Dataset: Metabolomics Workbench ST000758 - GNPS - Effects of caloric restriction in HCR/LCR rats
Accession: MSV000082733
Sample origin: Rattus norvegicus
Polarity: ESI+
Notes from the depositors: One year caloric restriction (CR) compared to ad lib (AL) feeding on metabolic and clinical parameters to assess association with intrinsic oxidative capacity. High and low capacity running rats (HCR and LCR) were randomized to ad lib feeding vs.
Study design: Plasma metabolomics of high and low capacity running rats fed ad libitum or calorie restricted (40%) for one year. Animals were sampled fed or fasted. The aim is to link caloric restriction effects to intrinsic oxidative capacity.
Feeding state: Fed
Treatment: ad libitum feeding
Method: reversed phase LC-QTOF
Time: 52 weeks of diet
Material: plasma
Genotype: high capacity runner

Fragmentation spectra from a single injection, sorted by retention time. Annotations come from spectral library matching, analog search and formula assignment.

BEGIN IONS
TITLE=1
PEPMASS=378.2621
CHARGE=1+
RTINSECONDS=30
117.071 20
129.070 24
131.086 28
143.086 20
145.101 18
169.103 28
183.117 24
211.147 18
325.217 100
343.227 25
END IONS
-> Formula C22H32O4, ion [M+NH4]+. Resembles Iloprost (CC#CCC(C)C(O)C=CC1C(O)CC2CC(=CCCCC(=O)O)CC21) but not peak for peak; possibly an isomer. Class: Fatty Acyls.
Peak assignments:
- 129.070: C10H9+
- 131.086: C10H11+
- 143.086: C11H11+
- 145.101: C11H13+
- 183.117: C14H15+
- 325.217: C22H29O2+
- 343.227: C22H31O3+

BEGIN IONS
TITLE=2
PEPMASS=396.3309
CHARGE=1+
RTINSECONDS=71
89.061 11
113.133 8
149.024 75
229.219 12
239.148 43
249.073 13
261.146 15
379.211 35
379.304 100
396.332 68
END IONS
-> Likely formula C20H42O6 ([M+NH4]+, ion C20H46NO6+). Likely class: Organooxygen compounds.
Ranked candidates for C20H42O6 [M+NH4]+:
- 2-[2-[2-[2-(2-decoxyethoxy)ethoxy]ethoxy]ethoxy]ethanol, CCCCCCCCCCOCCOCCOCCOCCOCCO 38%
- CCCCCCC(C)CCOCCOCCOCCOCCOCCO 10%
- not listed 52%
Peak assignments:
- 89.061: C4H9O2+
- 113.133: C8H17+
- 239.148: C10H23O6+
- 379.304: C20H43O6+
- 396.332: precursor

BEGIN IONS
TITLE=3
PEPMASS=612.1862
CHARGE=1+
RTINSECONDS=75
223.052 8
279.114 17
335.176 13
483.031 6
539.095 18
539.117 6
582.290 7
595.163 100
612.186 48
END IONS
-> Formula only (level 4): ion C27H27FN7O9+; adduct uncertain.
Peak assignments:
- 539.095: C23H16FN6O9+
- 595.163: C27H24FN6O9+
- 612.186: precursor

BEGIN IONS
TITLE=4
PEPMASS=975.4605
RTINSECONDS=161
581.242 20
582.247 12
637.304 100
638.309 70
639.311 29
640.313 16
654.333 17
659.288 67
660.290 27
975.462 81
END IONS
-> No annotation.

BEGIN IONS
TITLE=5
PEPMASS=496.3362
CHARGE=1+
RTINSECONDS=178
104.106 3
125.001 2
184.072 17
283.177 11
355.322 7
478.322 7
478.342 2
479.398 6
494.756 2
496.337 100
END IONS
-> The ion is best explained as C24H51NO7P+.
Peak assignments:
- 355.322: C22H43O3+
- 496.337: precursor
